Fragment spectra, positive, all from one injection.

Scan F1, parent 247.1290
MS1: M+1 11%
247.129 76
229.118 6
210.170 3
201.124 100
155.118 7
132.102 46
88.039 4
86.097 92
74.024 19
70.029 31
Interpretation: The ion is C10H19N2O5+. Observed at 4.3 min. CE 30.
Peak assignments: 247.129 = C10H19N2O5+ precursor | 229.118 = C10H17N2O4+ loss of H2O | 201.124 = C9H17N2O3+ loss of CH2O2 | 155.118 = C8H15N2O+ loss of C2H4O4 | 132.102 = C6H14NO2+ | 86.097 = C5H12N+ | 74.024 = C2H4NO2+ | 70.029 = C3H4NO+

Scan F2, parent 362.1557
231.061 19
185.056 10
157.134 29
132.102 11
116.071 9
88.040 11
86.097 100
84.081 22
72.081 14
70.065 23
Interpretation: Ion C14H24N3O8+, likely [M+H]+ of C14H23N3O8; structure open. Observed at 4.3 min. CE 30.
Chance of each structure for C14H23N3O8 [M+H]+: Asp-Asp-Ile, CCC(C)C(NC(=O)C(CC(=O)O)NC(=O)C(N)CC(=O)O)C(=O)O, p=0.31 | Asp-Asp-Leu, CC(C)CC(NC(=O)C(CC(=O)O)NC(=O)C(N)CC(=O)O)C(=O)O, p=0.12 | none of these, p=0.57
Peak assignments: 231.061 = C8H11N2O6+ | 185.056 = C7H9N2O4+ | 157.134 = C8H17N2O+ | 132.102 = C6H14NO2+ | 116.071 = C5H10NO2+ | 88.040 = C3H6NO2+ | 86.097 = C5H12N+ | 84.081 = C5H10N+ | 72.081 = C4H10N+ | 70.065 = C4H8N+

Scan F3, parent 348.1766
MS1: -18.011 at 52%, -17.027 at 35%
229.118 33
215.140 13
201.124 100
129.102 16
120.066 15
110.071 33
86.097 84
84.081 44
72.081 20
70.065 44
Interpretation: Ion C14H26N3O7+, likely [M+H]+ of C14H25N3O7; structure open. Observed at 4.3 min. CE 30.
Peak assignments: 229.118 = C10H17N2O4+ | 201.124 = C9H17N2O3+ | 129.102 = C6H13N2O+ | 120.066 = C4H10NO3+ | 110.071 = C5H8N3+ | 86.097 = C5H12N+ | 84.081 = C5H10N+ | 72.081 = C4H10N+ | 70.065 = C4H8N+

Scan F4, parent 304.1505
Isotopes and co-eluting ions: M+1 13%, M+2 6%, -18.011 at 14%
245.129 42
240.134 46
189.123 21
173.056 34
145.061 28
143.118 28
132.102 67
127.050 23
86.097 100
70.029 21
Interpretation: Ion C12H22N3O6+, likely [M+H]+ of C12H21N3O6; structure open. Class: Polypeptides. Observed at 4.4 min. CE 30.
Chance of each structure for C12H21N3O6 [M+H]+: Asp-Gly-Leu, CC(C)CC(NC(=O)CNC(=O)C(N)CC(=O)O)C(=O)O, p=0.16 | Asp-Gly-Ile, CCC(C)C(NC(=O)CNC(=O)C(N)CC(=O)O)C(=O)O, p=0.09 | none of these, p=0.75
Peak assignments: 240.134 = C11H18N3O3+ loss of CH2O2 + H2O | 189.123 = C8H17N2O3+ | 173.056 = C6H9N2O4+ | 145.061 = C5H9N2O3+ | 143.118 = C7H15N2O+ | 132.102 = C6H14NO2+ | 127.050 = C5H7N2O2+ | 86.097 = C5H12N+ | 70.029 = C3H4NO+

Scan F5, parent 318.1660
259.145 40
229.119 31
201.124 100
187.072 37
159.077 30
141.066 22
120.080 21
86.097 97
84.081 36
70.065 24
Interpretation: Ion C13H24N3O6+, likely [M+H]+ of C13H23N3O6; structure open. Observed at 4.3 min. CE 30.
Peak assignments: 229.119 = C10H17N2O4+ loss of C3H7NO2 | 201.124 = C9H17N2O3+ | 187.072 = C7H11N2O4+ | 159.077 = C6H11N2O3+ | 141.066 = C6H9N2O2+ | 120.080 = C8H10N+ | 86.097 = C5H12N+ | 84.081 = C5H10N+ | 70.065 = C4H8N+

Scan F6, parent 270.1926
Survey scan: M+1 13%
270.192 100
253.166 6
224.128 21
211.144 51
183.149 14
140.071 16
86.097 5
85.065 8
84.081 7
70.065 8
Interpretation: Ion C12H24N5O2+, likely [M+H]+ of C12H23N5O2; structure open. Class: Carboxylic acids and derivatives. Observed at 4.3 min. CE 30.
Chance of each structure for C12H23N5O2 [M+H]+: cyclo(L-Leu-Arg), CC(C)CC1NC(=O)C(CCCNC(=N)N)NC1=O, p=0.45 | CCC(C)C1NC(=O)C(CCCNC(=N)N)NC1=O (in silico), p=0.04 | none of these, p=0.51
Peak assignments: 270.192 = C12H24N5O2+ precursor | 253.166 = C12H21N4O2+ loss of NH3 | 211.144 = C11H19N2O2+ loss of CH5N3 | 183.149 = C10H19N2O+ loss of C2H5N3O | 140.071 = C7H10NO2+ | 86.097 = C5H12N+ | 85.065 = C5H9O+ | 84.081 = C5H10N+ | 70.065 = C4H8N+

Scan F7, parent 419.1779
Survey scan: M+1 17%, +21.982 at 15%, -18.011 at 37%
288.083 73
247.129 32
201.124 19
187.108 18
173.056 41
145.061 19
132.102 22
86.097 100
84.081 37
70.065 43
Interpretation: Ion C16H27N4O9+, likely [M+H]+ of C16H26N4O9; structure open. Class: Polypeptides. Observed at 4.2 min. CE 30.
Peak assignments: 288.083 = C10H14N3O7+ | 247.129 = C10H19N2O5+ | 201.124 = C9H17N2O3+ | 187.108 = C8H15N2O3+ | 173.056 = C6H9N2O4+ | 145.061 = C5H9N2O3+ | 132.102 = C6H14NO2+ | 86.097 = C5H12N+ | 84.081 = C5H10N+ | 70.065 = C4H8N+

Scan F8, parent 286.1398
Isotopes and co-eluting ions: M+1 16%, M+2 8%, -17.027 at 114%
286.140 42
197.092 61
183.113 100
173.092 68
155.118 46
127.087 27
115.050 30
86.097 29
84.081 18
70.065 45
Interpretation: The ion is C12H20N3O5+. Observed at 4.3 min. CE 30.
Peak assignments: 286.140 = C12H20N3O5+ precursor | 197.092 = C9H13N2O3+ loss of C3H7NO2 | 183.113 = C9H15N2O2+ | 173.092 = C7H13N2O3+ | 155.118 = C8H15N2O+ | 127.087 = C6H11N2O+ | 115.050 = C4H7N2O2+ | 86.097 = C5H12N+ | 84.081 = C5H10N+ | 70.065 = C4H8N+

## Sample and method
Mass spectrometer: Thermo Q Exactive Orbitrap
Run type: pooled QC
Sample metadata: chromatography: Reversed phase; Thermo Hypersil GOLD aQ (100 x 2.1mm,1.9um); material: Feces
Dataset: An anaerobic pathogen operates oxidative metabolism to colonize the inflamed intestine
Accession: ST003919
